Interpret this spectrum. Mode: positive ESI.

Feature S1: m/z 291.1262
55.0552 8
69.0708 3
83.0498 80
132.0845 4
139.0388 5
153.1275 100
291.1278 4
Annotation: Unassigned. CE 27.5.

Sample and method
Species named by the depositors: Ardisia japonica
Instrument: Q Exactive
Project: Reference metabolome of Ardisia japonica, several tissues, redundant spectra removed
